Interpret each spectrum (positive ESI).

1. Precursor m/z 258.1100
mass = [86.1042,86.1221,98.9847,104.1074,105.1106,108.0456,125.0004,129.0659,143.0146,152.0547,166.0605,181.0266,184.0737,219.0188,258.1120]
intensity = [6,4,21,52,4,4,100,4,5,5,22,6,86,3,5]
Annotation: Tentative: Glycero-3-phosphocholine (C8H20NO6P, [M+H]+), C[N+](C)(C)CCOP(=O)([O-])OCC(O)CO, or a close isomer. Elutes at 0.3 min.
Assigned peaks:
258.1120: C8H21NO6P+ (precursor)
184.0737: C5H15NO4P+ loss of C3H6O2
181.0266: C5H10O5P+ loss of C3H11NO
125.0004: C2H6O4P+
104.1074: C5H14NO+
98.9847: H4O4P+

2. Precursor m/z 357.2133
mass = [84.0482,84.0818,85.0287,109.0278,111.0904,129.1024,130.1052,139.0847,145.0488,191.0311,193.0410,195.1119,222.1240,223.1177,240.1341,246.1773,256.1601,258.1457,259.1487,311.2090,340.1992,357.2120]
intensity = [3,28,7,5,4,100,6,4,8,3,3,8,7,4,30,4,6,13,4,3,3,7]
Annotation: The ion is C16H29N4O5+. Confidence 0.97. Elutes at 0.6 min.
Chance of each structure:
Glu-Lys-Val, CC(C)C(NC(=O)C(CCCCN)NC(=O)C(N)CCC(=O)O)C(=O)O as [M+H-H2O]+: 17%
CC(C)C(NC(=O)C(CCCCN)NC(=O)C1CCC(=O)N1)C(=O)O as [M+H]+ (in silico): 11%
other: 72%
Assigned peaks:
357.2120: C16H29N4O5+ (precursor)
258.1457: C11H20N3O4+ loss of C5H9NO
240.1341: C11H18N3O3+
222.1240: C11H16N3O2+
195.1119: C10H15N2O2+
145.0488: C6H9O4+
129.1024: C6H13N2O+
109.0278: C6H5O2+
85.0287: C4H5O2+

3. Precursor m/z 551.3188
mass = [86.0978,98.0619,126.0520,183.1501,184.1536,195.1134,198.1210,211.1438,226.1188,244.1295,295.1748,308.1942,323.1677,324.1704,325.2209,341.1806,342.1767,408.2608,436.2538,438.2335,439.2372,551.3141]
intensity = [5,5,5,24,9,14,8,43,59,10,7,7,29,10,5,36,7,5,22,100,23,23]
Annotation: Likely formula C26H42N6O7 ([M+H]+, ion C26H43N6O7+). Class: Polypeptides. Confidence 0.97. Elutes at 2.5 min.
Chance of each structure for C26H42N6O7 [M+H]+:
CCC(C)C(N)C(=O)N1CCCC1C(=O)N1CCCC1C(=O)NC(CCC(N)=O)C(=O)N1CCCC1C(=O)O (in silico): 8%
CC(C)CC(N)C(=O)N1CCCC1C(=O)N1CCCC1C(=O)NC(CCC(N)=O)C(=O)N1CCCC1C(=O)O (in silico): 4%
other: 88%
Assigned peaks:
551.3141: C26H43N6O7+ (precursor)
438.2335: C20H32N5O6+
436.2538: C21H34N5O5+
408.2608: C20H34N5O4+
342.1767: C14H24N5O5+
341.1806: C15H25N4O5+
323.1677: C10H23N6O6+
295.1748: C13H27O7+
244.1295: C10H18N3O4+
226.1188: C10H16N3O3+
211.1438: C11H19N2O2+
195.1134: C10H15N2O2+
183.1501: C10H19N2O+

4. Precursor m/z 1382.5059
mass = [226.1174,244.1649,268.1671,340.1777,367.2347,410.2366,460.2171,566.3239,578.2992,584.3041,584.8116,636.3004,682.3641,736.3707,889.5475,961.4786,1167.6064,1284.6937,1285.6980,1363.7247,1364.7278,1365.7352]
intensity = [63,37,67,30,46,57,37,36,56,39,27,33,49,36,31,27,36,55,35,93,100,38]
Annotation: Not annotated. Elutes at 5.3 min.

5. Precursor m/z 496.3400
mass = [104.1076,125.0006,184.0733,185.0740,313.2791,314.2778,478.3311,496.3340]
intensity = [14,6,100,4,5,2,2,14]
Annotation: LPC 16:0, C24H50NO7P, [M+H]+; lysophosphatidylcholine by its class-specific fragments. Elutes at 6.5 min.
Assigned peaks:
496.3340: C24H51NO7P+ (precursor)
184.0733: C5H15NO4P+
125.0006: C2H6O4P+
104.1076: C5H14NO+

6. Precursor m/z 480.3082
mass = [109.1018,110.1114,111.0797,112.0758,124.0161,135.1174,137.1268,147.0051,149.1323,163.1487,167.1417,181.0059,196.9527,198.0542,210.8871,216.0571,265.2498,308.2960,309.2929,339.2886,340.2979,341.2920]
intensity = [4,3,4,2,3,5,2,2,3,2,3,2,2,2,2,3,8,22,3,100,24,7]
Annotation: LPE 18:1, C23H46NO7P, [M+H]+; lysophosphatidylethanolamine by its class-specific fragments. The chain is known only by its carbons and double bonds. Elutes at 6.6 min.
Assigned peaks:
339.2886: C21H39O3+
308.2960: C20H38NO+
135.1174: C10H15+

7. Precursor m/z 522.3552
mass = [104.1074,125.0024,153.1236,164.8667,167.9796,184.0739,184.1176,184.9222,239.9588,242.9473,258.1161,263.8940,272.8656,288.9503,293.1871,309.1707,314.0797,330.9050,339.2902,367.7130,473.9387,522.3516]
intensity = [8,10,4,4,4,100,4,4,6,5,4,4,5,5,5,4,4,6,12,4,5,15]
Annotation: LPC 18:1, C26H52NO7P, [M+H]+; lysophosphatidylcholine by its class-specific fragments. Elutes at 6.7 min.
Assigned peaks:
522.3516: C26H53NO7P+ (precursor)
339.2902: C21H39O3+
293.1871: C14H30O4P+
184.0739: C5H15NO4P+
104.1074: C5H14NO+

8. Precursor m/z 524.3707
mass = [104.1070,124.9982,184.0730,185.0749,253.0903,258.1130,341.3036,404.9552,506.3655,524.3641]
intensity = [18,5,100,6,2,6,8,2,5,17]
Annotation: Level 3: LPC 18:0 | C26H54NO7P | [M+H]+. Elutes at 7.2 min.
Assigned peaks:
341.3036: C21H41O3+
184.0730: C5H15NO4P+
104.1070: C5H14NO+

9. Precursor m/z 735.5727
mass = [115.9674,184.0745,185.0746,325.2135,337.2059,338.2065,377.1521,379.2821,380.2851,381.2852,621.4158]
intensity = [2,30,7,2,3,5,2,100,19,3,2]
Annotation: The ion is C42H80NaO8+. Confidence 0.95. Elutes at 8.1 min.
Assigned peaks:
379.2821: C21H40NaO4+

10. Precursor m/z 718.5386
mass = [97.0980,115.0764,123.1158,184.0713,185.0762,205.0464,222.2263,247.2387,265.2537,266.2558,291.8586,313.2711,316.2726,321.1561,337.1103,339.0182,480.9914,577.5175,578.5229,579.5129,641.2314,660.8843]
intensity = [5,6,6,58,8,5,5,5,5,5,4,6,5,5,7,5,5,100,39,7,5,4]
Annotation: The ion is C39H77NO8P+. Confidence 1.00. Elutes at 8.3 min.
Assigned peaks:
579.5129: C33H72O5P+
577.5175: C37H69O4+
265.2537: C18H33O+
205.0464: C4H14O7P+
123.1158: C9H15+

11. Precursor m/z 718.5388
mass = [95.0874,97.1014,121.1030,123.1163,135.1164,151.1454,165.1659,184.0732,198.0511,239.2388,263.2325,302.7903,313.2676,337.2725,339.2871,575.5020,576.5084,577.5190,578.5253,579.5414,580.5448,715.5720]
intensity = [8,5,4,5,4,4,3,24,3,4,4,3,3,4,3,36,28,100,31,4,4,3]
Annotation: The ion is C39H77NO8P+. Class: Glycerophospholipids. Confidence 1.00. Elutes at 9.1 min.
Assigned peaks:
577.5190: C37H69O4+
576.5084: C33H71NO4P+
575.5020: C37H67O4+
184.0732: C5H15NO4P+
123.1163: C9H15+
97.1014: C7H13+

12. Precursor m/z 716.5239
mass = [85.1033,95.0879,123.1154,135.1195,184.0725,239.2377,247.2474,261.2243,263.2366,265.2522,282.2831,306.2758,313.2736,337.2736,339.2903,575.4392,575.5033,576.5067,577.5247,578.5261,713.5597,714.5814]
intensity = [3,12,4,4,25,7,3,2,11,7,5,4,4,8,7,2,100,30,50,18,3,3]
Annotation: The ion is C39H75NO8P+. Confidence 1.00. Elutes at 9.1 min.
Assigned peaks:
575.5033: C37H67O4+
339.2903: C21H39O3+
337.2736: C21H37O3+
265.2522: C18H33O+
263.2366: C18H31O+
239.2377: C16H31O+
184.0725: C5H15NO4P+

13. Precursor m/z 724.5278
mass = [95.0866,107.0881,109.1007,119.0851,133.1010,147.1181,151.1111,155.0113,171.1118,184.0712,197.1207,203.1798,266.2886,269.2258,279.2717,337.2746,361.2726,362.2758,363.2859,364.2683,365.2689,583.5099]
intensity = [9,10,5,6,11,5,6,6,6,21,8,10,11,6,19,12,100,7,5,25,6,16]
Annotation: The ion is C41H75NO7P+. Confidence 0.99. Elutes at 9.3 min.
Assigned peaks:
583.5099: C39H67O3+
361.2726: C23H37O3+
337.2746: C21H37O3+
269.2258: C20H29+
203.1798: C15H23+
155.0113: C3H8O5P+
151.1111: C10H15O+
133.1010: C10H13+
119.0851: C9H11+
109.1007: C8H13+

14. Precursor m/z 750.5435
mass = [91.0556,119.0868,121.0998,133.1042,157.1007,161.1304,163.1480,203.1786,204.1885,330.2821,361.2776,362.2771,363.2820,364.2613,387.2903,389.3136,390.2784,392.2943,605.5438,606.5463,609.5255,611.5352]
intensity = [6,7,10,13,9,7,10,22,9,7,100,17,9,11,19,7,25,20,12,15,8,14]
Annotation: The ion is C43H77NO7P+. Confidence 0.99. Elutes at 9.5 min.
Assigned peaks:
609.5255: C41H69O3+
606.5463: C38H72NO4+
387.2903: C25H39O3+
364.2613: C18H39NO4P+
361.2776: C26H35N+•
203.1786: C15H23+
163.1480: C12H19+
157.1007: C12H13+

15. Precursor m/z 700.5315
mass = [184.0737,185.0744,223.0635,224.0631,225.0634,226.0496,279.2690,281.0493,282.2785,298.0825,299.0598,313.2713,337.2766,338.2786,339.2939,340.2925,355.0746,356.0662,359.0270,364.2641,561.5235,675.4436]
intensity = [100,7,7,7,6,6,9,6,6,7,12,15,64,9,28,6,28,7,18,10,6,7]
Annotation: Precursor ion composition C39H75NO7P+; no structure assigned. Elutes at 9.7 min.
Assigned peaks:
561.5235: C37H69O3+
364.2641: C25H34NO+
337.2766: C24H35N+•
298.0825: C13H17NO5P+
282.2785: C18H36NO+
279.2690: C19H35O+
184.0737: C5H15NO4P+

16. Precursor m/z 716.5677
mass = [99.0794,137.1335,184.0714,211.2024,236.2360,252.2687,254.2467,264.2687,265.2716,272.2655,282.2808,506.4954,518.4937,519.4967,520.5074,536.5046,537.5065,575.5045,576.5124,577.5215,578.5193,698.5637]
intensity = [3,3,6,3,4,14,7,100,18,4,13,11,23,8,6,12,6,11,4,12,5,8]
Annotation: Likely formula C40H77NO9 ([M+H]+, ion C40H78NO9+). Confidence 0.96. Elutes at 9.7 min.
Assigned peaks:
577.5215: C37H69O4+
575.5045: C37H67O4+
536.5046: C34H66NO3+
520.5074: C34H66NO2+
518.4937: C34H64NO2+
506.4954: C33H64NO2+
264.2687: C18H34N+
254.2467: C16H32NO+
252.2687: C17H34N+

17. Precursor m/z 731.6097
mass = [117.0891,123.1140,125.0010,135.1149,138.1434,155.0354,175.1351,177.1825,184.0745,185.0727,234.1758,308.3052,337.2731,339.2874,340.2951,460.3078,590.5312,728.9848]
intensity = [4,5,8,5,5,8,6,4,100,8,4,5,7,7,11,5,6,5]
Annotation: Fragments are those of a sphingomyelin. Mass fits SM 36:1;O2, C41H83N2O6P, as [M+H]+. Elutes at 9.9 min.
Assigned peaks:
337.2731: C21H37O3+

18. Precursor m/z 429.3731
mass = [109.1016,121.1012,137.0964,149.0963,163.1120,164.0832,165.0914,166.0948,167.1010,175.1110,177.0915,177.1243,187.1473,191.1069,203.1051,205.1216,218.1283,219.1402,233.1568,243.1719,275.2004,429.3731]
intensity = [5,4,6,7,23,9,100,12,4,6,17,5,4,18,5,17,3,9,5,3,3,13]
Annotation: The ion is C29H49O2+. Confidence 0.98. Elutes at 10.5 min.
Chance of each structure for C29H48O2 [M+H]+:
Cc1c(C)c2c(c(C)c1O)CCC(C)(C=CCC(C)CCCC(C)CCCC(C)C)O2: 26%
other: 74%
Assigned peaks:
429.3731: C29H49O2+ (precursor)
205.1216: C13H17O2+
191.1069: C12H15O2+
177.0915: C11H13O2+
175.1110: C12H15O+
165.0914: C10H13O2+
163.1120: C11H15O+
149.0963: C10H13O+
137.0964: C9H13O+
109.1016: C8H13+

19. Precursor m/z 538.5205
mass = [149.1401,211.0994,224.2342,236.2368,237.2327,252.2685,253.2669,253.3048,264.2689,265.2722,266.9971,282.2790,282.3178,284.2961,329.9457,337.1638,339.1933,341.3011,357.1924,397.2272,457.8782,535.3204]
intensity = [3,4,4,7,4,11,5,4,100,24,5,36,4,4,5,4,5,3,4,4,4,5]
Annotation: Level 3: Cer 18:1;O2/16:0 | C34H67NO3 | [M+H]+. Elutes at 10.8 min.
Assigned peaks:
282.2790: C18H36NO+
264.2689: C18H34N+
252.2685: C17H34N+
236.2368: C16H30N+

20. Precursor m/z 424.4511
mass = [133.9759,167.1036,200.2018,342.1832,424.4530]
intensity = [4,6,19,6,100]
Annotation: The ion is C28H58NO+. Confidence 0.93. Elutes at 10.8 min.
Chance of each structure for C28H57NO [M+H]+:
N-hexadecyldodecanamide, CCCCCCCCCCCCCCCCNC(=O)CCCCCCCCCCC: 33%
2-(3-tert-butyl-2-methylundecan-2-yl)oxy-N-decylethanimine, CCCCCCCCCCN=CCOC(C)(C)C(CCCCCCCC)C(C)(C)C: 4%
N,N-di(octan-4-yl)dodecanamide, CCCCCCCCCCCC(=O)N(C(CCC)CCCC)C(CCC)CCCC: 3%
other: 60%
Assigned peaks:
424.4530: C28H58NO+ (precursor)
200.2018: C12H26NO+

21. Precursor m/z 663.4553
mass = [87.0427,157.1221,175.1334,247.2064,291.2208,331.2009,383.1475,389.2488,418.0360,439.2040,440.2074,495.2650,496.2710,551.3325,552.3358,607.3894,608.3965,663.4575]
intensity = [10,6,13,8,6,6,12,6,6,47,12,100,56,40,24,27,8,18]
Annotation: C42H63O4P, seen as [M+H]+. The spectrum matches Tris(2,4-di-tert-butylphenyl)phosphate, CC(C)(C)c1ccc(OP(=O)(Oc2ccc(C(C)(C)C)cc2C(C)(C)C)Oc2ccc(C(C)(C)C)cc2C(C)(C)C)c(C(C)(C)C)c1 (MSI level 2). Elutes at 11.1 min.
Assigned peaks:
663.4575: C42H64O4P+ (precursor)
607.3894: C38H56O4P+ loss of C4H8
552.3358: C34H49O4P+•
496.2710: C30H41O4P+•
495.2650: C30H40O4P+
439.2040: C26H32O4P+

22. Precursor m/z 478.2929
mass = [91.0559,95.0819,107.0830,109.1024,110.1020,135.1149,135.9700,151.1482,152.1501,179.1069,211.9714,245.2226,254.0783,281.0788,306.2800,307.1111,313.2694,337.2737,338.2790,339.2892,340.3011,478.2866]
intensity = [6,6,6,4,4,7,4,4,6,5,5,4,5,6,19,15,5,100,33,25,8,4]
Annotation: Level 3: LPE 18:2 | C23H44NO7P | [M+H]+. Elutes at 12.1 min.
Assigned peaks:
339.2892: C21H39O3+
337.2737: C21H37O3+
306.2800: C20H36NO+
281.0788: C10H18O7P+
254.0783: C8H17NO6P+
179.1069: C11H15O2+
151.1482: C11H19+

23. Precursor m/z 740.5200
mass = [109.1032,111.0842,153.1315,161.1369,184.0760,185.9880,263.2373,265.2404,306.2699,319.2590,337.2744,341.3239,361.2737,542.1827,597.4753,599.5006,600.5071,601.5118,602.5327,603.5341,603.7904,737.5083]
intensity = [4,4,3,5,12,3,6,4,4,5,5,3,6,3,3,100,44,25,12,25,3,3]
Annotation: The ion is C41H75NO8P+. Confidence 0.95. Elutes at 12.1 min.
Assigned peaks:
603.5341: C39H71O4+
599.5006: C39H67O4+
361.2737: C23H37O3+
337.2744: C21H37O3+
263.2373: C18H31O+
184.0760: C12H10NO+

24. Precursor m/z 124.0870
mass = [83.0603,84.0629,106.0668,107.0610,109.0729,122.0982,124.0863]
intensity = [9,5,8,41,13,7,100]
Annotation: Likely formula C6H9N3 ([M+H]+, ion C6H10N3+). Confidence 0.95. Elutes at 12.2 min.
Chance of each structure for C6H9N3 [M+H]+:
2-amino-4,6-dimethylpyrimidine, Cc1cc(C)nc(N)n1: 36%
2,5-dimethylpyrimidin-4-amine, Cc1ncc(C)c(N)n1: 15%
benzene-1,3,5-triamine, Nc1cc(N)cc(N)c1: 4%
other: 45%
Assigned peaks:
124.0863: C6H10N3+ (precursor)
107.0610: C6H7N2+ loss of NH3
83.0603: C4H7N2+ loss of C2H3N

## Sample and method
Sample origin: Homo sapiens
Instrument: maXis
Method: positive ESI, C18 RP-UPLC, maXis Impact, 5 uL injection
Extract: methanol-water (4:1)
Material: breast milk
Clinical group: healthy
Keywords: breast milk, GNPS, SEED CMI
